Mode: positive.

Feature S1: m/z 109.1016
<55.0551, 74> = C4H7+ loss of C4H6
<65.0394, 23>
<67.0550, 999> = C5H7+ loss of C3H6
<68.0583, 39>
<79.0548, 66> = C6H7+ loss of C2H6
<80.0500, 21>
<81.0705, 365> = C6H9+ loss of C2H4
<91.0549, 20>
<93.0577, 21>
<94.0419, 38>
<107.0858, 43>
<109.1014, 751> = C8H13+ (precursor)
Interpretation: Ion formula C8H13+; adduct and structure open. (p = 1.00). Observed at 7.7 min.

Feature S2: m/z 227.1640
<55.0550, 24>
<57.0707, 206> = C4H9+
<67.0550, 33>
<69.0704, 31>
<71.0496, 57> = C4H7O+
<81.0704, 89> = C6H9+
<83.0860, 111> = C6H11+
<90.9771, 123>
<93.0699, 21>
<95.0496, 23>
<95.0861, 128> = C7H11+
<97.1014, 35>
<100.1124, 85>
<107.0855, 23>
<109.1013, 110> = C8H13+
<117.9797, 29>
<123.1171, 21>
<141.0006, 110>
<153.0914, 21>
<180.1743, 22>
<208.1889, 114>
<209.1533, 999> = C13H21O2+ loss of H2O
<210.1565, 140>
Interpretation: Ion C13H23O3+, likely [M+H]+ of C13H22O3; structure open. (p = 0.91). Observed at 8.3 min.

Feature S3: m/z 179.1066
<56.9657, 551>
<67.0549, 365> = C5H7+
<69.0707, 192> = C5H9+
<80.0501, 207>
<83.0499, 105> = C5H7O+ loss of C6H8O
<88.0221, 174>
<91.0547, 510> = C7H7+ loss of C4H8O2
<93.0705, 381> = C7H9+ loss of C4H6O2
<95.0498, 234> = C6H7O+ loss of C5H8O
<95.0863, 385> = C7H11+ loss of C4H4O2
<97.0651, 95> = C6H9O+ loss of C5H6O
<97.9920, 116>
<105.0704, 412> = C8H9+ loss of C3H6O2
<107.0858, 417> = C8H11+ loss of C3H4O2
<109.0656, 110> = C7H9O+ loss of C4H6O
<109.1013, 349> = C8H13+ loss of C3H2O2
<119.0856, 509> = C9H11+ loss of C2H4O2
<121.0649, 999> = C8H9O+ loss of C3H6O
<121.1015, 111> = C9H13+ loss of C2H2O2
<133.1010, 441> = C10H13+ loss of CH2O2
<137.0959, 792> = C9H13O+ loss of C2H2O
<138.0912, 212>
<139.1231, 216>
<150.0271, 284>
<161.0966, 225> = C11H13O+ loss of H2O
<161.1328, 90>
<163.1484, 186>
<179.1061, 640> = C11H15O2+ (precursor)
Interpretation: Ion formula C11H15O2+; adduct and structure open. (p = 1.00). Observed at 8.1 min.

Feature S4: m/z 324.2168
<67.0550, 108> = C5H7+
<81.0705, 156> = C6H9+
<85.0653, 165> = C5H9O+
<95.0861, 160> = C7H11+
<105.0700, 102> = C8H9+
<107.0858, 108> = C8H11+
<109.0651, 161> = C7H9O+
<109.1015, 999> = C8H13+
<121.1015, 146> = C9H13+
<133.1013, 182> = C10H13+
<135.1169, 163> = C10H15+
<145.1013, 95> = C11H13+
<147.1170, 150> = C11H15+
<154.1225, 203> = C9H16NO+
<159.1162, 104> = C12H15+
<161.0959, 172> = C11H13O+
<171.1163, 122> = C13H15+
<175.1118, 174> = C12H15O+
<180.1381, 138> = C11H18NO+
<189.1272, 111> = C13H17O+
<227.1785, 119> = C17H23+ loss of CH7NO4
<255.1744, 301>
<272.2000, 125>
<273.1847, 393>
<287.1640, 175>
<289.1795, 101> = C18H25O3+ loss of H2O + NH3
<290.2102, 141>
<291.1956, 130>
Interpretation: Ion formula C18H30NO4+; adduct and structure open. (p = 0.97). Observed at 7.7 min.

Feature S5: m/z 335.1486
<95.0859, 188> = C7H11+
<107.0857, 166> = C8H11+
<109.0648, 221> = C7H9O+
<109.1012, 225> = C8H13+
<111.0444, 146> = C6H7O2+
<111.0810, 161> = C7H11O+
<123.0808, 148> = C8H11O+
<147.0805, 179> = C10H11O+
<153.0911, 187> = C9H13O2+
<175.0753, 369> = C11H11O2+
<192.0777, 386> = C11H12O3+•
<203.0695, 214> = C12H11O3+
<207.1013, 441> = C12H15O3+
<208.1053, 207>
<215.1062, 200> = C14H15O2+
<217.0858, 407> = C13H13O3+
<221.1161, 215>
<229.1225, 158> = C15H17O2+
<231.1018, 195> = C14H15O3+
<235.0964, 999> = C13H15O4+
<243.1017, 379> = C15H15O3+ loss of C3H8O3
<247.1327, 162> = C15H19O3+ loss of C3H4O3
<249.1124, 223> = C14H17O4+ loss of C4H6O2
<257.1177, 157> = C16H17O3+ loss of C2H6O3
<259.0968, 213> = C15H15O4+ loss of C3H8O2
<275.1276, 441> = C16H19O4+ loss of C2H4O2
<276.1673, 249>
<317.1751, 147>
Interpretation: Ion C18H23O6+, likely [M+H]+ of C18H22O6; structure open. (p = 0.85). Observed at 8.1 min.

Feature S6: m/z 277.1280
<57.0708, 116> = C4H9+
<67.0548, 27>
<72.0451, 87>
<81.0705, 41> = C6H9+
<85.0652, 21>
<93.0703, 23>
<95.0859, 64> = C7H11+
<99.0808, 25>
<107.0859, 36>
<109.1015, 33>
<119.0858, 23>
<121.1011, 57> = C9H13+
<135.1167, 26>
<139.1116, 21>
<145.1012, 38>
<149.0233, 999> = C8H5O3+
<150.0266, 75>
<157.0495, 49> = C7H9O4+
<158.0528, 55>
<159.0804, 26>
<161.1320, 43>
<173.1325, 22>
<201.1270, 183>
<202.1305, 44>
<203.1427, 22>
<219.0562, 50>
<219.1383, 24>
<261.1487, 28>
Interpretation: Ion C12H21O7+, likely [M+H]+ of C12H20O7; structure open. Likely class: Carboxylic acids and derivatives. (p = 0.96). Observed at 8.0 min.
Chance of each structure for C12H20O7 [M+H]+: Triethyl citrate, CCOC(=O)CC(O)(CC(=O)OCC)C(=O)OCC (10%); none of these (90%)

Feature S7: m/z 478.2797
<59.0613, 360>
<69.0706, 152> = C5H9+
<74.0608, 999> = C3H8NO+
<81.0704, 187> = C6H9+
<83.0498, 141> = C5H7O+
<93.0705, 147> = C7H9+
<95.0860, 166> = C7H11+
<98.0604, 517> = C5H8NO+
<99.0447, 213> = C5H7O2+
<100.1124, 974> = C6H14N+
<105.0703, 143> = C8H9+
<107.0858, 141> = C8H11+
<109.0651, 134> = C7H9O+
<110.0970, 308> = C7H12N+
<119.0856, 181> = C9H11+
<128.1072, 623> = C7H14NO+
<133.1012, 153> = C10H13+
<141.0547, 128> = C7H9O3+
<145.1011, 172> = C11H13+
<147.1169, 176> = C11H15+
<154.0863, 180> = C8H12NO2+
<157.1012, 131> = C12H13+
<159.1172, 236> = C12H15+
<171.1169, 125> = C13H15+
<185.1328, 135> = C14H17+
<199.1477, 122> = C15H19+
<318.2063, 165> = C19H28NO3+
<460.2685, 322> = C26H38NO6+ loss of H2O
Interpretation: Ion formula C26H40NO7+; adduct and structure open. (p = 1.00). Observed at 8.4 min.

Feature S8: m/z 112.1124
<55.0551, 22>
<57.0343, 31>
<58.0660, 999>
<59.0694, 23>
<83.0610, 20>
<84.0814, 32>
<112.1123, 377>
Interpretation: Unassigned. Observed at 8.6 min.

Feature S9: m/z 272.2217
<57.0707, 264> = C4H9+
<69.0706, 325> = C5H9+
<71.0499, 599> = C4H7O+
<79.0550, 132> = C6H7+
<81.0705, 602> = C6H9+
<83.0862, 295> = C6H11+
<90.0555, 805>
<93.0704, 329> = C7H9+
<95.0861, 632> = C7H11+
<99.0809, 276> = C6H11O+
<105.0703, 145> = C8H9+
<107.0861, 550> = C8H11+
<109.1012, 438> = C8H13+
<121.1014, 406> = C9H13+
<125.0962, 317> = C8H13O+
<127.0752, 150> = C7H11O2+
<133.1013, 999> = C10H13+
<143.1065, 260> = C8H15O2+
<145.1009, 270> = C11H13+
<147.1166, 272> = C11H15+
<149.1321, 514> = C11H17+
<151.1121, 131>
<155.1070, 253> = C9H15O2+
<159.1170, 150> = C12H15+
<167.1424, 537> = C11H19O+
<187.0151, 134>
<219.1741, 241> = C15H23O+ loss of 2 H2O + NH3
<255.1394, 215>
Interpretation: Ion formula C15H30NO3+; adduct and structure open. (p = 0.99). Observed at 8.1 min.

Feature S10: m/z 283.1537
<57.0707, 30> = C4H9+
<67.0548, 52> = C5H7+
<69.0705, 87> = C5H9+
<81.0704, 69> = C6H9+
<83.0860, 80> = C6H11+
<89.0601, 117> = C4H9O2+
<93.0702, 56> = C7H9+
<95.0858, 73> = C7H11+
<97.0287, 27> = C5H5O2+
<97.0650, 61> = C6H9O+
<97.1016, 25> = C7H13+
<99.0444, 69> = C5H7O2+
<107.0857, 62> = C8H11+
<109.1012, 85> = C8H13+
<111.0808, 28> = C7H11O+
<121.1011, 72> = C9H13+
<137.0961, 71> = C9H13O+
<165.0907, 77> = C10H13O2+
<177.1271, 52> = C12H17O+
<179.1061, 66> = C11H15O2+
<181.0856, 26> = C10H13O3+
<189.1274, 65> = C13H17O+ loss of C2H6O4
<191.1061, 30> = C12H15O2+ loss of C3H8O3
<205.1221, 187> = C13H17O2+ loss of C2H6O3
<207.1377, 82> = C13H19O2+ loss of C2H4O3
<249.1475, 74>
<251.1269, 54> = C14H19O4+ loss of CH4O
<283.1534, 999> = C15H23O5+ (precursor)
Interpretation: Ion C15H23O5+, likely [M+H]+ of C15H22O5; structure open. (p = 0.92). Observed at 7.8 min.
Chance of each structure for C15H22O5 [M+H]+: COC12OOC(C)(C)C=C1C(=O)C(C)(C)C(=O)C2(C)C (7%); CC(C)C1C=C2C(=O)C(C)(C)C(=O)C(C)(C)C2(O)OO1 (6%); COC(=O)CC12C=C(OO1)C1C(C)(C)CCCC1(C)O2 (5%); none of these (82%)

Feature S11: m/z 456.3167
<57.0344, 22>
<59.0500, 999> = C3H7O+
<69.0707, 37>
<85.0653, 42> = C5H9O+
<89.0603, 142> = C4H9O2+
<100.1124, 170>
<103.0758, 180> = C5H11O2+
<115.0755, 22>
<117.0913, 103> = C6H13O2+
<131.0703, 920> = C6H11O3+
<132.0738, 55>
<133.0862, 50> = C6H13O3+
<183.1379, 38>
<189.0911, 49> = C12H13O2+
Interpretation: Ion C21H46NO9+, likely [M+NH4]+ of C21H42O9; structure open. (p = 0.93). Observed at 8.3 min.
Chance of each structure for C21H42O9 [M+NH4]+: CC(O)COC(C)COC(C)COC(C)COC(C)COC(C)COC(C)C(=O)O (in silico) (6%); CC(O)COC(C)COC(C)COC(C)COC(C)COC(C)COCCC(=O)O (4%); none of these (90%)

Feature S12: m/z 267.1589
<71.0496, 26>
<81.0704, 102> = C6H9+
<83.0861, 46> = C6H11+
<93.0703, 57> = C7H9+
<95.0859, 76> = C7H11+
<99.0444, 29>
<107.0858, 196> = C8H11+
<109.0647, 27>
<109.1015, 72> = C8H13+
<111.0445, 119> = C6H7O2+
<119.0858, 72> = C9H11+
<121.1011, 28>
<123.0811, 26>
<125.0599, 47> = C7H9O2+
<135.0802, 48> = C9H11O+
<137.0596, 999> = C8H9O2+
<138.0630, 96>
<147.1169, 49> = C11H15+
<151.0746, 40> = C9H11O2+
<161.0960, 26>
<175.1483, 66> = C13H19+ loss of C2H4O4
<185.1328, 59> = C14H17+ loss of CH6O4
<189.1273, 28>
<203.1427, 140> = C14H19O+ loss of CH2O2 + H2O
<213.1274, 76> = C15H17O+ loss of 3 H2O
<221.1543, 48> = C14H21O2+ loss of CH2O2
<231.1375, 127> = C15H19O2+ loss of 2 H2O
<249.1483, 177> = C15H21O3+ loss of H2O
Interpretation: Ion formula C15H23O4+; adduct and structure open. (p = 1.00). Observed at 8.4 min.

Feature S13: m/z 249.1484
<55.0187, 34>
<55.0550, 31>
<67.0549, 36>
<71.0498, 31>
<79.0549, 72> = C6H7+
<81.0705, 133> = C6H9+
<95.0861, 74> = C7H11+
<99.0445, 32>
<105.0340, 127> = C7H5O+
<105.0702, 32>
<107.0859, 182> = C8H11+
<109.0652, 85> = C7H9O+
<111.0443, 110> = C6H7O2+
<119.0851, 49> = C9H11+
<125.0603, 59> = C7H9O2+
<135.0803, 35>
<137.0597, 999> = C8H9O2+
<138.0631, 98>
<147.0804, 32>
<151.0752, 35>
<159.1168, 30>
<161.0960, 71> = C11H13O+ loss of C4H8O2
<175.1482, 60> = C13H19+ loss of C2H2O3
<185.1326, 67> = C14H17+ loss of CH2O2 + H2O
<189.1269, 54> = C13H17O+ loss of C2H4O2
<203.1435, 85> = C14H19O+ loss of CH2O2
<231.1386, 79> = C15H19O2+ loss of H2O
<249.1482, 77> = C15H21O3+ (precursor)
Interpretation: Ion formula C15H21O3+; adduct and structure open. (p = 1.00) Possibly an in-source product of S12. Observed at 8.4 min.

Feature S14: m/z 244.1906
<57.0706, 94> = C4H9+
<67.0551, 52> = C5H7+
<69.0706, 80> = C5H9+
<81.0705, 233> = C6H9+
<83.0861, 177> = C6H11+
<93.0703, 38>
<95.0858, 191> = C7H11+
<97.0652, 60> = C6H9O+
<97.1015, 118> = C7H13+
<107.0855, 130> = C8H11+
<109.1015, 90> = C8H13+
<111.0809, 62> = C7H11O+
<114.0916, 40>
<121.1012, 91> = C9H13+
<142.1591, 92> = C9H20N+
<143.1624, 81>
<146.0227, 820>
<163.1483, 311> = C12H19+ loss of CH7NO3
<173.1321, 61> = C13H17+ loss of H9NO3
<180.1745, 435> = C12H22N+ loss of CH2O2 + H2O
<181.1587, 131> = C12H21O+ loss of CH5NO2
<181.1772, 60>
<187.2245, 56>
<188.0332, 701>
<189.0366, 39>
<198.1849, 110> = C12H24NO+ loss of CH2O2
<226.1800, 999> = C13H24NO2+ loss of H2O
<227.1831, 165>
Interpretation: Ion C13H26NO3+, likely [M+H]+ of C13H25NO3; structure open. (p = 0.97). Observed at 8.3 min.

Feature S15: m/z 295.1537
<81.0706, 151> = C6H9+
<85.0653, 80> = C5H9O+
<93.0702, 84> = C7H9+
<95.0860, 133> = C7H11+
<97.0650, 87> = C6H9O+
<100.1125, 433>
<105.0702, 80> = C8H9+
<107.0857, 115> = C8H11+
<109.0651, 252> = C7H9O+
<111.0806, 351> = C7H11O+
<121.1012, 100> = C9H13+
<125.0599, 264> = C7H9O2+
<139.0753, 167> = C8H11O2+
<146.0597, 92>
<151.0754, 504> = C9H11O2+
<153.0546, 420> = C8H9O3+
<155.0702, 285> = C8H11O3+
<161.0959, 103> = C11H13O+
<167.0705, 84> = C9H11O3+
<189.1271, 98> = C13H17O+
<212.0912, 78>
<217.1218, 142> = C14H17O2+ loss of C2H6O3
<221.1171, 82> = C13H17O3+ loss of C3H6O2
<225.1384, 148>
<245.1171, 122> = C15H17O3+ loss of CH6O2
<263.1280, 303> = C15H19O4+ loss of CH4O
<277.1434, 211> = C16H21O4+ loss of H2O
<295.1533, 999> = C16H23O5+ (precursor)
Interpretation: Ion formula C16H23O5+; adduct and structure open. (p = 1.00). Observed at 8.4 min.

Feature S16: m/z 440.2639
<59.0500, 999> = C3H7O+
<59.0613, 753>
<71.0499, 250> = C4H7O+
<81.0704, 164> = C6H9+
<85.0653, 291> = C5H9O+
<89.0602, 241> = C4H9O2+
<95.0861, 322> = C7H11+
<97.0652, 201> = C6H9O+
<99.0443, 165> = C5H7O2+
<99.0810, 152> = C6H11O+
<100.1124, 839>
<107.0856, 250> = C8H11+
<109.1014, 194> = C8H13+
<115.0754, 240> = C6H11O2+
<119.0859, 216> = C9H11+
<121.1014, 170> = C9H13+
<123.0806, 478> = C8H11O+
<131.0704, 153> = C6H11O3+
<133.1013, 188> = C10H13+
<135.0806, 232> = C9H11O+
<137.0962, 264> = C9H13O+
<149.0237, 169> = C8H5O3+
<153.0914, 255> = C9H13O2+
<161.0958, 255> = C11H13O+
<175.1116, 176> = C12H15O+
<181.0856, 892> = C10H13O3+
<192.1022, 223> = C11H14NO2+
<242.1751, 191> = C13H24NO3+
Interpretation: Ion formula C23H38NO7+; adduct and structure open. (p = 0.93). Observed at 8.4 min.

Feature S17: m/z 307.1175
<71.0499, 80> = C4H7O+
<81.0704, 45> = C6H9+
<95.0859, 49> = C7H11+
<99.0445, 588> = C5H7O2+
<109.0652, 112> = C7H9O+
<109.1015, 999> = C8H13+
<110.1050, 72>
<123.0808, 42> = C8H11O+
<137.0600, 97> = C8H9O2+
<151.0756, 67> = C9H11O2+
<159.0806, 51> = C11H11O+
<173.0961, 58> = C12H13O+
<187.0754, 84> = C12H11O2+
<201.0908, 171> = C13H13O2+
<205.0854, 55> = C12H13O3+
<211.0756, 54> = C14H11O2+ loss of C2H8O4
<215.0703, 49> = C13H11O3+ loss of C3H8O3
<219.1014, 45> = C13H15O3+ loss of C3H4O3
<229.0858, 150> = C14H13O3+ loss of C2H6O3
<232.0726, 44>
<233.1173, 47> = C14H17O3+ loss of C2H2O3
<246.0882, 115> = C14H14O4+•
<247.0958, 151> = C14H15O4+ loss of C2H4O2
<257.0806, 162> = C15H13O4+ loss of CH6O2
<261.1118, 282> = C15H17O4+ loss of CH2O2
<262.1156, 53>
<275.0912, 118> = C15H15O5+ loss of CH4O
<289.1084, 48>
Interpretation: Ion C16H19O6+, likely [M+H]+ of C16H18O6; structure open. (p = 0.94). Observed at 7.7 min.

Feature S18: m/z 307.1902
<69.0342, 67> = C4H5O+
<81.0705, 97> = C6H9+
<83.0861, 81> = C6H11+
<85.0654, 74> = C5H9O+
<93.0703, 63> = C7H9+
<95.0860, 70> = C7H11+
<107.0861, 78> = C8H11+
<109.0649, 119> = C7H9O+
<109.1015, 80> = C8H13+
<111.0809, 146> = C7H11O+
<113.0599, 69> = C6H9O2+
<119.0858, 86> = C9H11+
<121.1011, 80> = C9H13+
<123.0809, 125> = C8H11O+
<133.1008, 52> = C10H13+
<135.0805, 93> = C9H11O+
<139.0752, 96> = C8H11O2+
<145.1012, 64> = C11H13+
<151.0754, 999> = C9H11O2+
<152.0787, 90>
<171.1168, 85> = C13H15+
<189.1273, 248> = C13H17O+
<207.1379, 362> = C13H19O2+
<231.1385, 62> = C15H19O2+ loss of C3H8O2
<271.1688, 75> = C18H23O2+ loss of 2 H2O
<289.1793, 147> = C18H25O3+ loss of H2O
<291.1593, 61> = C17H23O4+ loss of CH4
<307.1893, 78> = C18H27O4+ (precursor)
Interpretation: Ion formula C18H27O4+; adduct and structure open. (p = 0.96). Observed at 8.2 min.

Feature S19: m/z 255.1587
<57.0707, 139> = C4H9+
<71.0498, 104> = C4H7O+
<81.0705, 366> = C6H9+
<89.0602, 104>
<93.0701, 98> = C7H9+
<95.0496, 181> = C6H7O+
<95.0861, 136> = C7H11+
<97.0651, 452> = C6H9O+
<99.0445, 125> = C5H7O2+
<101.0237, 162> = C4H5O3+
<105.0703, 151> = C8H9+
<107.0859, 109> = C8H11+
<109.1013, 129> = C8H13+
<111.0443, 942> = C6H7O2+
<119.0856, 522> = C9H11+
<121.1013, 999> = C9H13+
<123.0806, 150> = C8H11O+
<133.1013, 139> = C10H13+
<141.0004, 595>
<157.1013, 321> = C12H13+ loss of C2H10O4
<158.0271, 429>
<159.1166, 512> = C12H15+ loss of C2H8O4
<173.1323, 120> = C13H17+ loss of CH6O4
<177.0912, 102> = C11H13O2+ loss of C3H10O2
<179.1069, 172> = C11H15O2+ loss of C3H8O2
<183.1168, 209> = C14H15+ loss of H8O4
<201.1279, 194> = C14H17O+ loss of 3 H2O
<219.1375, 336> = C14H19O2+ loss of 2 H2O
Interpretation: Ion C14H23O4+, likely [M+H]+ of C14H22O4; structure open. (p = 0.99). Observed at 8.0 min.

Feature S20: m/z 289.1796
<59.0499, 105> = C3H7O+
<81.0705, 273> = C6H9+
<90.9772, 108>
<95.0498, 193> = C6H7O+
<95.0860, 116> = C7H11+
<99.0809, 430> = C6H11O+
<109.0650, 999> = C7H9O+
<109.1014, 174> = C8H13+
<119.0860, 145> = C9H11+
<123.0809, 142> = C8H11O+
<135.0806, 112> = C9H11O+
<137.0597, 278> = C8H9O2+
<137.0962, 145> = C9H13O+
<145.1008, 145> = C11H13+
<147.0804, 104> = C10H11O+
<151.0753, 386> = C9H11O2+
<161.0962, 116> = C11H13O+
<165.0912, 107> = C10H13O2+
<173.0958, 202> = C12H13O+
<179.1064, 97> = C11H15O2+
<187.1115, 161> = C13H15O+
<189.0910, 107> = C12H13O2+
<203.1066, 102> = C13H15O2+ loss of C5H10O
<215.1064, 220> = C14H15O2+ loss of C4H10O
<229.1589, 107> = C16H21O+ loss of C2H4O2
<233.1168, 548> = C14H17O3+ loss of C4H8
<271.1696, 219> = C18H23O2+ loss of H2O
<289.1799, 291> = C18H25O3+ (precursor)
Interpretation: Ion formula C18H25O3+; adduct and structure open. (p = 1.00). Observed at 7.6 min.

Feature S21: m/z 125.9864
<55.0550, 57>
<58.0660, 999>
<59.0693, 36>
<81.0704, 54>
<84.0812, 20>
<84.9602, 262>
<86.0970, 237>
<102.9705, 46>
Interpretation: No confident match or formula. Observed at 8.5 min.

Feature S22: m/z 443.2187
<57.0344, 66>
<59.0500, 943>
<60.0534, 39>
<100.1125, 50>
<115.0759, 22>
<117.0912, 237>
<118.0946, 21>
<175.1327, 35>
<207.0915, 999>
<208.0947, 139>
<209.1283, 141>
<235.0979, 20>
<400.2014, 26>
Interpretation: No annotation. Observed at 8.2 min.

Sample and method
Species named by the depositors: Water
Preparation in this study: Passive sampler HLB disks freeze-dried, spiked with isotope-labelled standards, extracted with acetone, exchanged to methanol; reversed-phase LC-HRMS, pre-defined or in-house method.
Material: river water passive sampler extract
Method: in-house method, reversed-phase LC-HRMS
